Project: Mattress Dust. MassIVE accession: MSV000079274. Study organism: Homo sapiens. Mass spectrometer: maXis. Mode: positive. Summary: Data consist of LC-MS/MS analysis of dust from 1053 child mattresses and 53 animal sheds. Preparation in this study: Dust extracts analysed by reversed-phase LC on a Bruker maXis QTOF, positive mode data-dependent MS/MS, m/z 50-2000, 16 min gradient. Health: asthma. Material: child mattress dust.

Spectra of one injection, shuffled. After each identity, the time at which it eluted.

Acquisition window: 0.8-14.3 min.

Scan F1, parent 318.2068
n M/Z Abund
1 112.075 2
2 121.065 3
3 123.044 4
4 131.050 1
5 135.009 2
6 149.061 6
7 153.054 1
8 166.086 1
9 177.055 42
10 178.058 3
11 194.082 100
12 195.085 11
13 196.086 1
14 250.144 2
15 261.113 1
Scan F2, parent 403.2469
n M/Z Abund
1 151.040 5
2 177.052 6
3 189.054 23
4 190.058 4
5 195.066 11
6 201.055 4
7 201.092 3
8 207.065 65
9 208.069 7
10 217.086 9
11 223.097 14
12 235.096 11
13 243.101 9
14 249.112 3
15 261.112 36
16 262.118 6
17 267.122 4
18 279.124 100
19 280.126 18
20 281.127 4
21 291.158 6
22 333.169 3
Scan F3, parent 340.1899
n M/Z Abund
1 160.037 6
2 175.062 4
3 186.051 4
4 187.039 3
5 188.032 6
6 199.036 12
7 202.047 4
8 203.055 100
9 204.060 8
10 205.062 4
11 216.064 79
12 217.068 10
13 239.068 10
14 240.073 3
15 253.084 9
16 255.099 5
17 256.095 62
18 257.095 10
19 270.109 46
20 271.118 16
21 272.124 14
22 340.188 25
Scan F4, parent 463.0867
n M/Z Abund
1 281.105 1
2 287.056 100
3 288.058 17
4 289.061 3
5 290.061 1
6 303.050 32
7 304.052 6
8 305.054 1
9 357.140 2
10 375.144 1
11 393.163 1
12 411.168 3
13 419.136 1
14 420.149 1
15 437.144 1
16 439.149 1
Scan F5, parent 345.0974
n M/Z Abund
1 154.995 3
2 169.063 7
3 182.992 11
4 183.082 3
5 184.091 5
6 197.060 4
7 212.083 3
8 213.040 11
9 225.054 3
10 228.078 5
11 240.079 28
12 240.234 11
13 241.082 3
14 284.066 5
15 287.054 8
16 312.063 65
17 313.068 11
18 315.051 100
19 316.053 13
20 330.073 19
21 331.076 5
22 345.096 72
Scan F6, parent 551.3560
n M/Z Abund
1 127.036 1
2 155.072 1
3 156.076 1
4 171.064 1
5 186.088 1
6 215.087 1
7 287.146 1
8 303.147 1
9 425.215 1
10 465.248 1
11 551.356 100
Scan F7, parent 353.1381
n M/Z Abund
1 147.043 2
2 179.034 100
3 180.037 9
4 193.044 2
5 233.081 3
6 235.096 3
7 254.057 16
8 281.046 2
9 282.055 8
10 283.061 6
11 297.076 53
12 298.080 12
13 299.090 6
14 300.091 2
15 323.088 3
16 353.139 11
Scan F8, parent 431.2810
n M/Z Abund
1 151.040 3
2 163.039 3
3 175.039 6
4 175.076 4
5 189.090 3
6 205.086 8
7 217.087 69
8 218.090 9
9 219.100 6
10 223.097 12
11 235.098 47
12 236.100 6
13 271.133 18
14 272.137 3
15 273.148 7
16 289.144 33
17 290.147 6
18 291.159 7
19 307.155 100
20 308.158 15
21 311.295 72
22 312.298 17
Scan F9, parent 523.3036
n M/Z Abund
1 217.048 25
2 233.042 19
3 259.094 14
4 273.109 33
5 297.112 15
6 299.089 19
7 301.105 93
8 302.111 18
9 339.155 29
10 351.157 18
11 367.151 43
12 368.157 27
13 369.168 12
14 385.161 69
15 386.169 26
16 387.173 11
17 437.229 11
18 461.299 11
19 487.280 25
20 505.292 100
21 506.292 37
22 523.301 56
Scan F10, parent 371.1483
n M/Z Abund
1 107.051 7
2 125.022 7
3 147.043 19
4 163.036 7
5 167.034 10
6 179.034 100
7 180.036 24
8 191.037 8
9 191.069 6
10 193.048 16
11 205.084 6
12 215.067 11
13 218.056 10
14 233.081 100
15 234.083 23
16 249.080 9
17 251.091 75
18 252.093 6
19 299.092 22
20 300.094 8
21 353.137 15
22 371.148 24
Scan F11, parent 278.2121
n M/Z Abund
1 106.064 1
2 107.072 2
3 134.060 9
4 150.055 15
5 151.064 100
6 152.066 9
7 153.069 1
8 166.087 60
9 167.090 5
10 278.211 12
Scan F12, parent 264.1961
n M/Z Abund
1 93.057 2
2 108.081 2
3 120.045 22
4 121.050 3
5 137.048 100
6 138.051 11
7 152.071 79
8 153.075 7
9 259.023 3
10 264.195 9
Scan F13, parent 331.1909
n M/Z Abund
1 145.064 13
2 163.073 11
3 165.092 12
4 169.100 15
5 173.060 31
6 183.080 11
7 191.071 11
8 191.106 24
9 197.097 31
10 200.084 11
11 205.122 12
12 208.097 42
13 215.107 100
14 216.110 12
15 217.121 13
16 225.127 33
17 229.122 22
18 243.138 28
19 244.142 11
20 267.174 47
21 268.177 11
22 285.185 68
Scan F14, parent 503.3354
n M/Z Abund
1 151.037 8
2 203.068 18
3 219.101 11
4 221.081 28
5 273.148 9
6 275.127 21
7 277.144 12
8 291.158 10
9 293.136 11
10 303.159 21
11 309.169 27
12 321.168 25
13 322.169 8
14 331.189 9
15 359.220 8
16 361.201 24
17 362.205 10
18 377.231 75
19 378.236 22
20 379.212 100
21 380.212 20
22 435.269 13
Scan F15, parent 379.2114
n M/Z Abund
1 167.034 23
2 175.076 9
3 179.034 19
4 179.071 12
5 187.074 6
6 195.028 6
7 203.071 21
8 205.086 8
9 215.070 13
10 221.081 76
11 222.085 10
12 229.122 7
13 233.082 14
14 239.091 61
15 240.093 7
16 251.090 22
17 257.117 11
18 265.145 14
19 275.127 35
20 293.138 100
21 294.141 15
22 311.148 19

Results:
F1 (318.2068): Ion formula C19H28NO3+; adduct and structure open. Confidence 1.00. Retention time: 6.90 min.
Fragment ions: 149.061 C9H9O2+; 177.055 C10H9O3+; 194.082 C10H12NO3+
F2 (403.2469): Ion C24H35O5+, likely [M+H]+ of C24H34O5; structure open. Confidence 0.97. Retention time: 7.94 min.
Fragment ions: 151.040 C8H7O3+; 189.054 C11H9O3+; 195.066 C10H11O4+; 201.055 C12H9O3+; 207.065 C11H11O4+; 217.086 C13H13O3+; 223.097 C12H15O4+; 235.096 C13H15O4+; 243.101 C15H15O3+; 261.112 C15H17O4+; 279.124 C15H19O5+; 291.158 C17H23O4+
F3 (340.1899): Ion formula C19H27NNaO3+; adduct and structure open. This ion alone may not settle the call. Confidence 0.96. Retention time: 6.92 min.
Fragment ions: 160.037 C7H7NNaO2+; 186.051 C9H9NNaO2+; 188.032 C8H7NNaO3+; 199.036 C10H8NaO3+; 239.068 C13H12NaO3+; 253.084 C14H14NaO3+ loss of C5H13N; 255.099 C14H16NaO3+ loss of C5H11N; 256.095 C13H15NNaO3+ loss of C6H12; 270.109 C14H17NNaO3+ loss of C5H10; 272.124 C14H19NNaO3+ loss of C5H8; 340.188 C19H27NNaO3+ precursor
F4 (463.0867): Ion formula C21H19O12+; adduct and structure open. Retention time: 4.04 min.
Structure candidates, most likely first: O=C(O)C1OC(Oc2cc3c(O)cc(O)cc3[o+]c2-c2ccc(O)c(O)c2)C(O)C(O)C1O as [M]+ (0.10); O=C(O)C1OC(Oc2cc(O)c3cc(O)c(-c4ccc(O)c(O)c4)[o+]c3c2)C(O)C(O)C1O as [M]+ (0.05); Luteolin 7-glucuronide, O=C(O)C1OC(Oc2cc(O)c3c(=O)cc(-c4ccc(O)c(O)c4)oc3c2)C(O)C(O)C1O as [M+H]+ (0.04); other (0.81)
Fragment ions: 287.056 C15H11O6+; 303.050 C15H11O7+
F5 (345.0974): Formula C18H16O7, ion [M+H]+. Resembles Nevadensin (COc1ccc(-c2cc(=O)c3c(O)c(OC)c(O)c(OC)c3o2)cc1) but not peak for peak; possibly an isomer. Retention time: 6.28 min.
Fragment ions: 197.060 C13H9O2+; 213.040 C9H9O6+; 287.054 C15H11O6+ loss of C3H6O; 315.051 C16H11O7+ loss of C2H6; 345.096 C18H17O7+ precursor
F6 (551.3560): Ion C29H52NaO8+, likely [M+Na]+ of C29H52O8; structure open. Retention time: 8.41 min.
Structure candidates for C29H52O8 [M+Na]+, most likely first: CCCCCCC(C)(C)c1ccc(OCCOCCOCCOCCOCCOCCOCCO)cc1 (0.15); CCC(C)(C)CC(C)(C)c1ccc(OCCOCCOCCOCCOCCOCCOCCO)cc1 (in silico) (0.05); other (0.80)
Fragment ions: 127.036 C4H8NaO3+; 155.072 C8H11O3+; 425.215 C20H34NaO8+; 465.248 C23H38NaO8+ loss of C6H14; 551.356 C29H52NaO8+ precursor
F7 (353.1381): Ion formula C21H21O5+; adduct and structure open. Confidence 0.97. Retention time: 5.89 min.
Structure candidates for C21H20O5 [M+H]+, most likely first: COc1cc(O)c2c(=O)c(-c3ccc(O)cc3)coc2c1CC=C(C)C (0.06); COc1cc(O)c(CC=C(C)C)c2c1C(=O)C(=Cc1ccc(O)cc1)O2 (0.05); other (0.89)
Fragment ions: 179.034 C9H7O4+; 283.061 C16H11O5+ loss of C5H10; 297.076 C17H13O5+ loss of C4H8; 299.090 C17H15O5+ loss of C4H6; 353.139 C21H21O5+ precursor
F8 (431.2810): Ion C26H39O5+, likely [M+H]+ of C26H38O5; structure open. Confidence 0.92. Retention time: 8.82 min.
Structure candidates for C26H38O5 [M+H]+, most likely first: Lupulone C, CC(C)=CCC1(CC=C(C)C)C(=O)C(C(=O)CC(C)C)=C2OC(C(C)(C)O)CC2=C1O (0.31); CCC(C)C(=O)C1=C(O)C(CC=C(C)C)=C2OC(C(C)(C)O)CC2(CC=C(C)C)C1=O (in silico) (0.07); CCC(C)C(=O)C1=C2OC(C(C)(C)O)CC2=C(O)C(CC=C(C)C)(CC=C(C)C)C1=O (0.05); other (0.57)
Fragment ions: 175.039 C10H7O3+; 205.086 C12H13O3+; 217.087 C13H13O3+; 219.100 C13H15O3+; 223.097 C12H15O4+; 235.098 C13H15O4+; 271.133 C17H19O3+; 273.148 C17H21O3+; 289.144 C17H21O4+; 291.159 C17H23O4+; 307.155 C17H23O5+
F9 (523.3036): Ion C30H44NaO6+, likely [M+Na]+ of C30H44O6; structure open. Retention time: 9.76 min.
Fragment ions: 351.157 C20H24NaO4+; 367.151 C20H24NaO5+; 461.299 C29H42NaO3+ loss of CH2O3; 505.292 C30H42NaO5+ loss of H2O; 523.301 C30H44NaO6+ precursor
F10 (371.1483): Ion C21H23O6+, likely [M+H]+ of C21H22O6; structure open. Confidence 0.91. Retention time: 6.61 min.
Fragment ions: 107.051 C7H7O+; 125.022 C6H5O3+; 147.043 C9H7O2+; 167.034 C8H7O4+; 179.034 C9H7O4+; 191.069 C11H11O3+; 193.048 C10H9O4+; 205.084 C12H13O3+; 233.081 C13H13O4+; 251.091 C13H15O5+; 299.092 C17H15O5+ loss of C4H8O; 353.137 C21H21O5+ loss of H2O; 371.148 C21H23O6+ precursor
F11 (278.2121): [M+H]+, C17H27NO2, CCCCC(CC)COC(=O)c1ccc(N(C)C)cc1, 2-Ethylhexyl 4-(dimethylamino)benzoate [level 2]. Retention time: 9.48 min.
Fragment ions: 106.064 C7H8N+; 134.060 C8H8NO+; 150.055 C8H8NO2+; 166.087 C9H12NO2+ from *OC(=O)c1ccc(N(C)C)cc1; 278.211 C17H28NO2+ precursor
F12 (264.1961): Ion C16H26NO2+, likely [M+H]+ of C16H25NO2; structure open. Retention time: 8.79 min.
Structure candidates for C16H25NO2 [M+H]+, most likely first: 2-ethylhexyl 4-(methylamino)benzoate, CCCCC(CC)COC(=O)c1ccc(NC)cc1 (0.30); octan-2-yl 4-(methylamino)benzoate, CCCCCCC(C)OC(=O)c1ccc(NC)cc1 (0.08); other (0.62)
Fragment ions: 120.045 C7H6NO+; 152.071 C8H10NO2+; 264.195 C16H26NO2+ precursor
F13 (331.1909): Formula C20H26O4, ion [M+H]+. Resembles carnosol (CC(C)c1cc2c(c(O)c1O)C13CCCC(C)(C)C1CC2OC3=O) but not peak for peak; possibly an isomer. Retention time: 7.30 min.
Fragment ions: 145.064 C10H9O+; 165.092 C10H13O2+; 169.100 C13H13+; 173.060 C11H9O2+; 183.080 C13H11O+; 191.106 C12H15O2+; 197.097 C14H13O+; 205.122 C13H17O2+; 215.107 C14H15O2+; 217.121 C14H17O2+; 225.127 C16H17O+; 229.122 C15H17O2+; 243.138 C16H19O2+ loss of C4H8O2; 267.174 C19H23O+ loss of CH2O2 + H2O; 285.185 C19H25O2+ loss of CH2O2
F14 (503.3354): Ion C30H47O6+, likely [M+H]+ of C30H46O6; structure open. Confidence 0.91. Retention time: 10.24 min.
Fragment ions: 151.037 C8H7O3+; 203.068 C12H11O3+; 219.101 C13H15O3+; 221.081 C12H13O4+; 273.148 C17H21O3+; 275.127 C16H19O4+; 277.144 C16H21O4+; 291.158 C17H23O4+; 293.136 C16H21O5+; 303.159 C18H23O4+; 309.169 C17H25O5+; 321.168 C18H25O5+; 331.189 C20H27O4+; 359.220 C22H31O4+; 361.201 C21H29O5+; 377.231 C22H33O5+; 379.212 C21H31O6+; 435.269 C25H39O6+ loss of C5H8
F15 (379.2114): Ion C21H31O6+, likely [M+H]+ of C21H30O6; structure open. Retention time: 6.09 min.
Fragment ions: 167.034 C8H7O4+; 175.076 C11H11O2+; 179.034 C9H7O4+; 179.071 C10H11O3+; 187.074 C12H11O2+; 195.028 C9H7O5+; 203.071 C12H11O3+; 205.086 C12H13O3+; 221.081 C12H13O4+; 229.122 C15H17O2+; 233.082 C13H13O4+; 239.091 C12H15O5+; 251.090 C13H15O5+; 265.145 C15H21O4+; 275.127 C16H19O4+; 293.138 C16H21O5+ loss of C5H10O; 311.148 C16H23O6+ loss of C5H8
